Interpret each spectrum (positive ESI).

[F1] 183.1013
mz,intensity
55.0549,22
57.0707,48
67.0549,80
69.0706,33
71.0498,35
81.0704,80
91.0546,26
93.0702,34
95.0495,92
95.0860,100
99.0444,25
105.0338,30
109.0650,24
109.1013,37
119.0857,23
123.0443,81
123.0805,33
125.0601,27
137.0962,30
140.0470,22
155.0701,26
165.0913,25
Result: Ion formula C10H15O3+; adduct and structure open. RT 0.1 min.
Annotated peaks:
- 165.0913 C10H13O2+ (loss of H2O)
- 155.0701 C8H11O3+ (loss of C2H4)
- 140.0470 C7H8O3+•
- 137.0962 C9H13O+ (loss of CH2O2)
- 125.0601 C7H9O2+ (loss of C3H6O)
- 123.0805 C8H11O+ (loss of C2H4O2)
- 123.0443 C7H7O2+ (loss of C3H8O)
- 119.0857 C9H11+ (loss of CH2O2 + H2O)
- 109.1013 C8H13+ (loss of C2H2O3)
- 109.0650 C7H9O+ (loss of C3H6O2)
- 105.0338 C7H5O+ (loss of C3H10O2)
- 99.0444 C5H7O2+ (loss of C5H8O)
- 95.0860 C7H11+ (loss of C3H4O3)
- 95.0495 C6H7O+ (loss of C4H8O2)
- 93.0702 C7H9+ (loss of C3H6O3)
- 91.0546 C7H7+ (loss of C3H8O3)
- 81.0704 C6H9+
- 71.0498 C4H7O+
- 69.0706 C5H9+
- 67.0549 C5H7+
- 57.0707 C4H9+
- 55.0549 C4H7+

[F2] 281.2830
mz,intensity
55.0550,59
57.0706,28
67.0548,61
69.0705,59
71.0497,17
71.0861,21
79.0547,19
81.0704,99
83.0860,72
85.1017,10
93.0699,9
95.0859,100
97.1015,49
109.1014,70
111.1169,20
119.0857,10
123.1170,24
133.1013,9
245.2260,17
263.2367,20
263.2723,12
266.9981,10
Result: Ion formula C19H37O+; adduct and structure open. RT 0.1 min.
Annotated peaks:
- 123.1170 C9H15+
- 111.1169 C8H15+
- 109.1014 C8H13+
- 97.1015 C7H13+
- 95.0859 C7H11+
- 93.0699 C7H9+
- 85.1017 C6H13+
- 83.0860 C6H11+
- 81.0704 C6H9+
- 79.0547 C6H7+
- 71.0861 C5H11+
- 71.0497 C4H7O+
- 69.0705 C5H9+
- 67.0548 C5H7+
- 57.0706 C4H9+
- 55.0550 C4H7+

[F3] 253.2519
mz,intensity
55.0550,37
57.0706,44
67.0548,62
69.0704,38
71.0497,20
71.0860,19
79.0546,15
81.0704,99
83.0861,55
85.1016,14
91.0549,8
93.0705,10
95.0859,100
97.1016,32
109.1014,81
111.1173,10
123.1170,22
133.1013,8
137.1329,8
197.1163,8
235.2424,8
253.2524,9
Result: Ion formula C17H33O+; adduct and structure open. RT 0.2 min.
Annotated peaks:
- 253.2524 C17H33O+ precursor
- 235.2424 C17H31+ (loss of H2O)
- 137.1329 C10H17+
- 123.1170 C9H15+
- 111.1173 C8H15+
- 109.1014 C8H13+
- 97.1016 C7H13+
- 95.0859 C7H11+
- 93.0705 C7H9+
- 85.1016 C6H13+
- 83.0861 C6H11+
- 81.0704 C6H9+
- 79.0546 C6H7+
- 71.0860 C5H11+
- 71.0497 C4H7O+
- 69.0704 C5H9+
- 67.0548 C5H7+
- 57.0706 C4H9+
- 55.0550 C4H7+

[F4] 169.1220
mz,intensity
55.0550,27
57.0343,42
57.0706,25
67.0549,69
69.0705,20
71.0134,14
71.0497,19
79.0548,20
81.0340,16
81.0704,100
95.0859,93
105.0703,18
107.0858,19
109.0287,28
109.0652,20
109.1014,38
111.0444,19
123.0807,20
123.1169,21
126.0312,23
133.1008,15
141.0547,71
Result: Ion formula C10H17O2+; adduct and structure open. RT 0.2 min.
Annotated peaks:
- 133.1008 C10H13+ (loss of 2 H2O)
- 123.1169 C9H15+ (loss of CH2O2)
- 123.0807 C8H11O+ (loss of C2H6O)
- 111.0444 C6H7O2+ (loss of C4H10)
- 109.1014 C8H13+ (loss of C2H4O2)
- 109.0652 C7H9O+ (loss of C3H8O)
- 107.0858 C8H11+ (loss of C2H6O2)
- 105.0703 C8H9+ (loss of C2H8O2)
- 95.0859 C7H11+ (loss of C3H6O2)
- 81.0704 C6H9+ (loss of C4H8O2)
- 81.0340 C5H5O+ (loss of C5H12O)
- 79.0548 C6H7+ (loss of C4H10O2)
- 71.0497 C4H7O+ (loss of C6H10O)
- 71.0134 C3H3O2+ (loss of C7H14)
- 69.0705 C5H9+
- 67.0549 C5H7+
- 57.0706 C4H9+
- 57.0343 C3H5O+
- 55.0550 C4H7+

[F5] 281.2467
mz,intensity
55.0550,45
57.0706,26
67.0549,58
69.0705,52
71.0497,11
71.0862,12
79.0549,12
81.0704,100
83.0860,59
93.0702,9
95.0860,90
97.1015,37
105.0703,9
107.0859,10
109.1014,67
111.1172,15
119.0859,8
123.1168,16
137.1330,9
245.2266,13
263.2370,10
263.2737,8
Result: Ion formula C18H33O2+; adduct and structure open. RT 0.2 min.
Annotated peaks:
- 263.2370 C18H31O+ (loss of H2O)
- 245.2266 C18H29+ (loss of 2 H2O)
- 137.1330 C10H17+
- 123.1168 C9H15+
- 119.0859 C9H11+
- 111.1172 C8H15+
- 109.1014 C8H13+
- 107.0859 C8H11+
- 105.0703 C8H9+
- 97.1015 C7H13+
- 95.0860 C7H11+
- 93.0702 C7H9+
- 83.0860 C6H11+
- 81.0704 C6H9+
- 79.0549 C6H7+
- 71.0862 C5H11+
- 71.0497 C4H7O+
- 69.0705 C5H9+
- 67.0549 C5H7+
- 57.0706 C4H9+
- 55.0550 C4H7+

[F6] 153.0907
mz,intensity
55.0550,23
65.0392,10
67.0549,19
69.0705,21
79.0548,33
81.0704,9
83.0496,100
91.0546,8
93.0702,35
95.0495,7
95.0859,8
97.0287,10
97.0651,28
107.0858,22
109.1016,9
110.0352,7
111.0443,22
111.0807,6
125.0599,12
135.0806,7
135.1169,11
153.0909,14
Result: Ion formula C9H13O2+; adduct and structure open. RT 0.2 min.
Annotated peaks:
- 153.0909 C9H13O2+ precursor
- 135.0806 C9H11O+ (loss of H2O)
- 125.0599 C7H9O2+ (loss of C2H4)
- 111.0807 C7H11O+ (loss of C2H2O)
- 111.0443 C6H7O2+ (loss of C3H6)
- 109.1016 C8H13+ (loss of CO2)
- 107.0858 C8H11+ (loss of CH2O2)
- 97.0651 C6H9O+ (loss of C3H4O)
- 97.0287 C5H5O2+ (loss of C4H8)
- 95.0859 C7H11+ (loss of C2H2O2)
- 95.0495 C6H7O+ (loss of C3H6O)
- 93.0702 C7H9+ (loss of C2H4O2)
- 91.0546 C7H7+ (loss of C2H6O2)
- 83.0496 C5H7O+ (loss of C4H6O)
- 81.0704 C6H9+ (loss of C3H4O2)
- 79.0548 C6H7+ (loss of C3H6O2)
- 69.0705 C5H9+ (loss of C4H4O2)
- 67.0549 C5H7+ (loss of C4H6O2)
- 65.0392 C5H5+ (loss of C4H8O2)
- 55.0550 C4H7+ (loss of C5H6O2)

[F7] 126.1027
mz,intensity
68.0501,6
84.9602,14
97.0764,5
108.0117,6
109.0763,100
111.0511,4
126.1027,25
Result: Likely formula C6H11N3 ([M+H]+, ion C6H12N3+). Likely class: Organonitrogen compounds. RT 0.3 min.
Annotated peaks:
- 126.1027 C6H12N3+ precursor
- 109.0763 C6H9N2+ (loss of NH3)
- 97.0764 C5H9N2+ (loss of CH3N)
- 68.0501 C4H6N+ (loss of C2H6N2)

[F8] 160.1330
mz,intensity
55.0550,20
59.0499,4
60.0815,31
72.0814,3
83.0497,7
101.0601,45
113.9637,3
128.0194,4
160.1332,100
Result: Ion formula C8H18NO2+; adduct and structure open. RT 0.4 min.
Annotated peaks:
- 160.1332 C8H18NO2+ precursor
- 101.0601 C5H9O2+ (loss of C3H9N)
- 83.0497 C5H7O+ (loss of C3H11NO)
- 72.0814 C4H10N+ (loss of C4H8O2)
- 60.0815 C3H10N+
- 59.0499 C3H7O+
- 55.0550 C4H7+

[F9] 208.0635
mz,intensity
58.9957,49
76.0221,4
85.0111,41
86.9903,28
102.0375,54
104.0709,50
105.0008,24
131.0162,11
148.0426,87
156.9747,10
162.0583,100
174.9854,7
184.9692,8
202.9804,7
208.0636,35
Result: Likely formula C7H13NO4S ([M+H]+, ion C7H14NO4S+). Likely class: Carboxylic acids and derivatives. RT 0.4 min.
Ranked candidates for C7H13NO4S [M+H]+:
- CC(CC(=O)O)NC(CS)C(=O)O (in silico) 0.21
- COC(=O)C(C)NC(CS)C(=O)O (in silico) 0.03
- none of these 0.76
Annotated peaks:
- 208.0636 C7H14NO4S+ precursor
- 162.0583 C6H12NO2S+ (loss of CH2O2)
- 148.0426 C5H10NO2S+ (loss of C2H4O2)
- 131.0162 C5H7O2S+ (loss of C2H7NO2)
- 105.0008 C3H5O2S+
- 104.0709 C4H10NO2+
- 102.0375 C4H8NS+
- 86.9903 C3H3OS+
- 85.0111 C4H5S+
- 76.0221 C2H6NS+
- 58.9957 C2H3S+

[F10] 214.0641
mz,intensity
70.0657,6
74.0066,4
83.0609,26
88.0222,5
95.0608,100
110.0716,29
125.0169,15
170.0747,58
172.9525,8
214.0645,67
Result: Likely formula C8H11N3O2S ([M+H]+, ion C8H12N3O2S+). Likely class: Carboxylic acids and derivatives. RT 0.5 min.
Ranked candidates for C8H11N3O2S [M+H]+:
- O=C(O)C1CSC(Cc2cnc[nH]2)N1 (in silico) 0.18
- O=C(O)C1(Cc2cnc[nH]2)NCCS1 0.04
- none of these 0.78
Annotated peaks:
- 214.0645 C8H12N3O2S+ precursor
- 170.0747 C7H12N3S+ (loss of CO2)
- 125.0169 C5H5N2S+ (loss of C3H7NO2)
- 110.0716 C5H8N3+
- 95.0608 C5H7N2+
- 88.0222 C3H6NS+
- 83.0609 C4H7N2+
- 74.0066 C2H4NS+
- 70.0657 C4H8N+

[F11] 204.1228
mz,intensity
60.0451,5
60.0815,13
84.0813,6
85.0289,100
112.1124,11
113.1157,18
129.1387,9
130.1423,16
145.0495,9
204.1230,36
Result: C9H17NO4, [M+H]+: Acetylcarnitine or an isomer (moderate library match). C(C(=O)[O-])C(C[N+](C)(C)C)OC(C)=O. Class: Fatty Acyls. RT 0.5 min.
Annotated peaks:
- 204.1230 C9H18NO4+ precursor
- 145.0495 C6H9O4+ (loss of C3H9N)
- 85.0289 C4H5O2+
- 84.0813 C5H10N+
- 60.0815 C3H10N+

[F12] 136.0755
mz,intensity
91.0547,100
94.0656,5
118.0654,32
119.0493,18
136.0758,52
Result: Ion formula C8H10NO+; adduct and structure open. May be an in-source fragment. RT 0.6 min.
Annotated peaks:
- 136.0758 C8H10NO+ precursor
- 119.0493 C8H7O+ (loss of NH3)
- 118.0654 C8H8N+ (loss of H2O)
- 94.0656 C6H8N+ (loss of C2H2O)
- 91.0547 C7H7+ (loss of CH3NO)

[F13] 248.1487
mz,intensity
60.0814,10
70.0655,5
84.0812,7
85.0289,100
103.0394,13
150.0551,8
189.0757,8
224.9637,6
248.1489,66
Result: acylcarnitine; CAR 4:0;O; C11H21NO5; [M+H]+. The places of the oxygens and of any double bond are not determined. RT 0.7 min.
Annotated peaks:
- 248.1489 C11H22NO5+ precursor
- 189.0757 C8H13O5+ (loss of C3H9N)
- 150.0551 C8H8NO2+ (loss of C3H14O3)
- 103.0394 C4H7O3+
- 85.0289 C4H5O2+
- 84.0812 C5H10N+
- 70.0655 C4H8N+
- 60.0814 C3H10N+

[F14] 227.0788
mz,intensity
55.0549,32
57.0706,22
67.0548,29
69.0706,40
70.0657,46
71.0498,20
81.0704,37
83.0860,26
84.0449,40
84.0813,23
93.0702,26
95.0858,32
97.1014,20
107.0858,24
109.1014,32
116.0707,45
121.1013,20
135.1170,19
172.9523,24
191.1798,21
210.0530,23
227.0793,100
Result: Likely formula C11H12N2O2 ([M+Na]+, ion C11H12N2NaO2+). Likely class: Indoles and derivatives. RT 0.8 min.
Ranked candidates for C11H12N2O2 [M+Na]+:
- Tryptophan, NC(Cc1c[nH]c2ccccc12)C(=O)O 0.30
- none of these 0.70
Annotated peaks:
- 227.0793 C11H12N2NaO2+ precursor
- 210.0530 C11H9NNaO2+ (loss of NH3)
- 116.0707 C5H10NO2+
- 107.0858 C8H11+
- 95.0858 C7H11+
- 93.0702 C7H9+
- 84.0813 C5H10N+
- 84.0449 C4H6NO+
- 81.0704 C6H9+
- 71.0498 C4H7O+
- 70.0657 C4H8N+
- 69.0706 C5H9+
- 67.0548 C5H7+
- 57.0706 C4H9+
- 55.0549 C4H7+

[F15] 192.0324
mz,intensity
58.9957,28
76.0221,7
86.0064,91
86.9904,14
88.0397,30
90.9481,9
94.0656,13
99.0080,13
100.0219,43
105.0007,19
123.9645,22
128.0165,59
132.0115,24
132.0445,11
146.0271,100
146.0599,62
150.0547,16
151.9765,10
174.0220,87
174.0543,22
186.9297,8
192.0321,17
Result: Likely formula C6H9NO4S ([M+H]+, ion C6H10NO4S+). RT 1.0 min.
Ranked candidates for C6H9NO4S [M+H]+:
- 2-(carboxymethyl)-1,3-thiazolidine-4-carboxylic acid, O=C(O)CC1NC(C(=O)O)CS1 0.19
- 2-methyl-1,3-thiazolidine-2,4-dicarboxylic acid, CC1(C(=O)O)NC(C(=O)O)CS1 0.03
- none of these 0.78
Annotated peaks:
- 192.0321 C6H10NO4S+ precursor
- 174.0220 C6H8NO3S+ (loss of H2O)
- 146.0271 C5H8NO2S+ (loss of CH2O2)
- 132.0115 C4H6NO2S+ (loss of C2H4O2)
- 128.0165 C5H6NOS+ (loss of CH2O2 + H2O)
- 105.0007 C3H5O2S+ (loss of C3H5NO2)
- 100.0219 C4H6NS+ (loss of C2H4O4)
- 99.0080 C4H3O3+ (loss of C2H7NOS)
- 94.0656 C6H8N+ (loss of H2O4S)
- 88.0397 C3H6NO2+
- 86.9904 C3H3OS+
- 86.0064 C3H4NS+
- 76.0221 C2H6NS+
- 58.9957 C2H3S+

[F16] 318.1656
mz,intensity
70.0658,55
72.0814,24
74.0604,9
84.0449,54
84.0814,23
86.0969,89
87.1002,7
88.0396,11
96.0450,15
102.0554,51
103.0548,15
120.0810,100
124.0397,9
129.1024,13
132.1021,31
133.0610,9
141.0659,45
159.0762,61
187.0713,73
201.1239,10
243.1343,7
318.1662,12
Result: Likely formula C13H23N3O6 ([M+H]+, ion C13H24N3O6+). RT 1.2 min.
Ranked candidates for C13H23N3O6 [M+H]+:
- Glu-Gly-Ile, CCC(C)C(NC(=O)CNC(=O)C(N)CCC(=O)O)C(=O)O 0.09
- Glu-Gly-Leu, CC(C)CC(NC(=O)CNC(=O)C(N)CCC(=O)O)C(=O)O 0.04
- Gly-Glu-Ile, CCC(C)C(NC(=O)C(CCC(=O)O)NC(=O)CN)C(=O)O 0.04
- Gly-Glu-Leu, CC(C)CC(NC(=O)C(CCC(=O)O)NC(=O)CN)C(=O)O 0.03
- none of these 0.80
Annotated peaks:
- 318.1662 C13H24N3O6+ precursor
- 243.1343 C11H19N2O4+ (loss of C2H5NO2)
- 201.1239 C9H17N2O3+
- 187.0713 C7H11N2O4+
- 159.0762 C6H11N2O3+
- 141.0659 C6H9N2O2+
- 133.0610 C4H9N2O3+
- 132.1021 C6H14NO2+
- 129.1024 C6H13N2O+
- 124.0397 C6H6NO2+
- 120.0810 C8H10N+
- 103.0548 C8H7+
- 102.0554 C4H8NO2+
- 96.0450 C5H6NO+
- 88.0396 C3H6NO2+
- 86.0969 C5H12N+
- 84.0814 C5H10N+
- 84.0449 C4H6NO+
- 74.0604 C3H8NO+
- 72.0814 C4H10N+
- 70.0658 C4H8N+

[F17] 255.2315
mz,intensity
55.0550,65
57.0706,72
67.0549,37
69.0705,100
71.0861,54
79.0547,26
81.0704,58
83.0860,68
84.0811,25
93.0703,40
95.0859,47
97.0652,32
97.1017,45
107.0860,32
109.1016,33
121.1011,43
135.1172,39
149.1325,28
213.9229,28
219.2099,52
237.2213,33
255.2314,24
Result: [M+H-H2O]+, C16H32O3, C(CCCO)CCCCCCCCCCCC(=O)O, 16-hydroxypalmitic acid [level 2] Branching and double-bond position are not determined by this spectrum. Class: Fatty Acyls. RT 1.2 min.
Annotated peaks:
- 255.2314 C16H31O2+ precursor
- 237.2213 C16H29O+ (loss of H2O)
- 135.1172 C10H15+
- 121.1011 C9H13+
- 109.1016 C8H13+
- 107.0860 C8H11+
- 97.1017 C7H13+
- 97.0652 C6H9O+
- 95.0859 C7H11+
- 93.0703 C7H9+
- 83.0860 C6H11+
- 81.0704 C6H9+
- 79.0547 C6H7+
- 71.0861 C5H11+
- 69.0705 C5H9+
- 67.0549 C5H7+
- 57.0706 C4H9+
- 55.0550 C4H7+

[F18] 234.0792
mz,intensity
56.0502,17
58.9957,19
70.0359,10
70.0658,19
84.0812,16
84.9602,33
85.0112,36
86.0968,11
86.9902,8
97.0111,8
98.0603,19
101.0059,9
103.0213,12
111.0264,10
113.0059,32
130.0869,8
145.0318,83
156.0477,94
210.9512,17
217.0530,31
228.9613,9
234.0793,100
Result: Ion formula C9H16NO4S+; adduct and structure open. Likely class: Carboxylic acids and derivatives. RT 1.3 min.
Annotated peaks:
- 234.0793 C9H16NO4S+ precursor
- 217.0530 C9H13O4S+ (loss of NH3)
- 156.0477 C7H10NOS+ (loss of C2H6O3)
- 145.0318 C6H9O2S+ (loss of C3H7NO2)
- 130.0869 C6H12NO2+
- 113.0059 C5H5OS+
- 111.0264 C6H7S+
- 103.0213 C4H7OS+
- 101.0059 C4H5OS+
- 98.0603 C5H8NO+
- 97.0111 C5H5S+
- 86.9902 C3H3OS+
- 86.0968 C5H12N+
- 85.0112 C4H5S+
- 84.0812 C5H10N+
- 70.0658 C4H8N+
- 58.9957 C2H3S+
- 56.0502 C3H6N+

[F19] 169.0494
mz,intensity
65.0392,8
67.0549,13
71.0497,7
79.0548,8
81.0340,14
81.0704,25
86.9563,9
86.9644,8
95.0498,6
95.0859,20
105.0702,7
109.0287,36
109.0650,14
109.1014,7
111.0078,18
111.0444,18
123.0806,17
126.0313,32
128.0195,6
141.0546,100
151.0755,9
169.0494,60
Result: Likely formula C8H8O4 ([M+H]+, ion C8H9O4+). RT 1.5 min.
Ranked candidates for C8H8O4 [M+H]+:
- 2,6-Dimethoxyquinone, COC1=CC(=O)C=C(OC)C1=O 0.30
- 2,5-Dimethoxy-1,4-benzoquinone, COC1=CC(=O)C(OC)=CC1=O 0.18
- 3,5-dimethoxycyclohexa-3,5-diene-1,2-dione, COC1=CC(=O)C(=O)C(OC)=C1 0.05
- 4,5-dimethoxycyclohexa-3,5-diene-1,2-dione, COC1=CC(=O)C(=O)C=C1OC 0.04
- none of these 0.43
Annotated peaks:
- 169.0494 C8H9O4+ precursor
- 141.0546 C7H9O3+ (loss of CO)
- 126.0313 C6H6O3+•
- 111.0444 C6H7O2+ (loss of C2H2O2)
- 111.0078 C5H3O3+ (loss of C3H6O)
- 109.0287 C6H5O2+ (loss of C2H4O2)
- 95.0498 C6H7O+ (loss of C2H2O3)
- 81.0704 C6H9+ (loss of C2O4)
- 81.0340 C5H5O+ (loss of C3H4O3)
- 79.0548 C6H7+ (loss of C2H2O4)
- 71.0497 C4H7O+ (loss of C4H2O3)
- 67.0549 C5H7+
- 65.0392 C5H5+

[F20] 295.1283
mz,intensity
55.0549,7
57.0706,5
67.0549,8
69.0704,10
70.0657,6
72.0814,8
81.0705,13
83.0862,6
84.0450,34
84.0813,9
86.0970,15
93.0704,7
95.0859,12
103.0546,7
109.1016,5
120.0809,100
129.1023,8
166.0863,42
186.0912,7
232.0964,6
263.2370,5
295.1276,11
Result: Level 3: C14H18N2O5 | [M+H]+ | Glutamylphenylalanine or isomer | NC(CCC(=O)NC(Cc1ccccc1)C(=O)O)C(=O)O. RT 1.6 min.
Annotated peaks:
- 295.1276 C14H19N2O5+ precursor
- 232.0964 C13H14NO3+ (loss of CH5NO2)
- 186.0912 C12H12NO+
- 166.0863 C9H12NO2+
- 120.0809 C8H10N+
- 103.0546 C8H7+
- 93.0704 C7H9+
- 84.0450 C4H6NO+

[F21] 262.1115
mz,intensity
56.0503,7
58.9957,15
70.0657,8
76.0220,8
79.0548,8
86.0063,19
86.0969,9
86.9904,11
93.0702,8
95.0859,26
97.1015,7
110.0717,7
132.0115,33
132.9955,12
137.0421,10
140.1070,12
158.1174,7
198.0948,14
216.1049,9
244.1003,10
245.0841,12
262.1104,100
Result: Likely formula C11H19NO4S ([M+H]+, ion C11H20NO4S+). Likely class: Carboxylic acids and derivatives. RT 2.2 min.
Ranked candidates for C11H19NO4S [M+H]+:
- O=C(O)CCCCCCC1NC(C(=O)O)CS1 (in silico) 0.18
- none of these 0.82
Annotated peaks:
- 262.1104 C11H20NO4S+ precursor
- 245.0841 C11H17O4S+ (loss of NH3)
- 244.1003 C11H18NO3S+ (loss of H2O)
- 216.1049 C10H18NO2S+ (loss of CH2O2)
- 198.0948 C10H16NOS+ (loss of CH2O2 + H2O)
- 158.1174 C8H16NO2+
- 140.1070 C8H14NO+
- 137.0421 C8H9S+
- 132.9955 C4H5O3S+
- 132.0115 C4H6NO2S+
- 97.1015 C7H13+
- 95.0859 C7H11+
- 93.0702 C7H9+
- 86.9904 C3H3OS+
- 86.0969 C5H12N+
- 86.0063 C3H4NS+
- 79.0548 C6H7+
- 76.0220 C2H6NS+
- 70.0657 C4H8N+
- 58.9957 C2H3S+
- 56.0503 C3H6N+

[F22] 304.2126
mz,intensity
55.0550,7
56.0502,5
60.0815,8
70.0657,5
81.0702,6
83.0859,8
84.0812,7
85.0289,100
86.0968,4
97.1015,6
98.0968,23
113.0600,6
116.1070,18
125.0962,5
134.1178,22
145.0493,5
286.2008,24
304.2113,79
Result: acylcarnitine; CAR 8:0;O; C15H29NO5; [M+H]+. RT 2.4 min.
Annotated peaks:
- 304.2113 C15H30NO5+ precursor
- 286.2008 C15H28NO4+ (loss of H2O)
- 145.0493 C6H9O4+
- 134.1178 C6H16NO2+
- 125.0962 C8H13O+
- 116.1070 C6H14NO+
- 113.0600 C6H9O2+
- 98.0968 C6H12N+
- 97.1015 C7H13+
- 86.0968 C5H12N+
- 85.0289 C4H5O2+
- 84.0812 C5H10N+
- 83.0859 C6H11+
- 81.0702 C6H9+
- 70.0657 C4H8N+
- 60.0815 C3H10N+
- 56.0502 C3H6N+
- 55.0550 C4H7+

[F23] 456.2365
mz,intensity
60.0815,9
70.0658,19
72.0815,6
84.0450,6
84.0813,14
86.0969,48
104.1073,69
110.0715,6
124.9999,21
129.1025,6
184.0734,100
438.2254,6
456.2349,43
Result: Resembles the [M+H]+ spectrum of LPC 10:0 (m/z 412.2459); the precursor differs by +CO2. So [M+H]+ of C19H38NO9P. Suggests a carboxyl group added. The scaffold is a hypothesis. RT 2.4 min.
Annotated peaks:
- 456.2349 C19H39NO9P+ precursor
- 438.2254 C19H37NO8P+ (loss of H2O)
- 184.0734 C5H15NO4P+
- 124.9999 C2H6O4P+
- 104.1073 C5H14NO+
- 86.0969 C5H12N+
- 84.0813 C5H10N+
- 72.0815 C4H10N+
- 70.0658 C4H8N+
- 60.0815 C3H10N+

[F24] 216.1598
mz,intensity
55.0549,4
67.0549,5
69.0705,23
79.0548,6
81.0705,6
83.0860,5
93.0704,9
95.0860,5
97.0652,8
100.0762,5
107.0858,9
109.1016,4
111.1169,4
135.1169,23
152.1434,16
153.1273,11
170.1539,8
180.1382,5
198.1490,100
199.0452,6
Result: Likely formula C11H21NO3 ([M+H]+, ion C11H22NO3+). RT 2.5 min.
Annotated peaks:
- 198.1490 C11H20NO2+ (loss of H2O)
- 180.1382 C11H18NO+ (loss of 2 H2O)
- 170.1539 C10H20NO+ (loss of CH2O2)
- 153.1273 C10H17O+ (loss of CH5NO2)
- 152.1434 C10H18N+ (loss of CH2O2 + H2O)
- 135.1169 C10H15+ (loss of CH7NO3)
- 111.1169 C8H15+
- 109.1016 C8H13+
- 107.0858 C8H11+
- 100.0762 C5H10NO+
- 97.0652 C6H9O+
- 95.0860 C7H11+
- 93.0704 C7H9+
- 83.0860 C6H11+
- 81.0705 C6H9+
- 79.0548 C6H7+
- 69.0705 C5H9+
- 67.0549 C5H7+
- 55.0549 C4H7+

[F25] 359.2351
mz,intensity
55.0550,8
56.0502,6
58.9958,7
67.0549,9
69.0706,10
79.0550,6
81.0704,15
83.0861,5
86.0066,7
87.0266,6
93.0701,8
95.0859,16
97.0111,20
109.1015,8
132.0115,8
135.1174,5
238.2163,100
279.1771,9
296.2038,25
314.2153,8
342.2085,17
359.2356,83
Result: Formula only (level 4): C18H34N2O3S, [M+H]+. RT 2.6 min.
Annotated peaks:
- 359.2356 C18H35N2O3S+ precursor
- 314.2153 C17H32NO2S+ (loss of CH3NO)
- 296.2038 C17H30NOS+ (loss of CH5NO2)
- 279.1771 C17H27OS+ (loss of CH8N2O2)
- 238.2163 C15H28NO+
- 135.1174 C10H15+
- 132.0115 C4H6NO2S+
- 109.1015 C8H13+
- 97.0111 C5H5S+
- 95.0859 C7H11+
- 93.0701 C7H9+
- 87.0266 C4H7S+
- 86.0066 C3H4NS+
- 83.0861 C6H11+
- 81.0704 C6H9+
- 79.0550 C6H7+
- 69.0706 C5H9+
- 67.0549 C5H7+
- 58.9958 C2H3S+
- 56.0502 C3H6N+
- 55.0550 C4H7+

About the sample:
Organism: Golden Syrian hamster
Instrument: Q Exactive Plus
Preparation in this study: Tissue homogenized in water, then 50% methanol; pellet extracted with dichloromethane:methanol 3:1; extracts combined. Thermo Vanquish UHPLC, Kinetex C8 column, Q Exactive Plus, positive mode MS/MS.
Treatment: no antibiotics
Method: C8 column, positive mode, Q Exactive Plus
Health: infected with Leishmania donovani
Material: gut
Dataset: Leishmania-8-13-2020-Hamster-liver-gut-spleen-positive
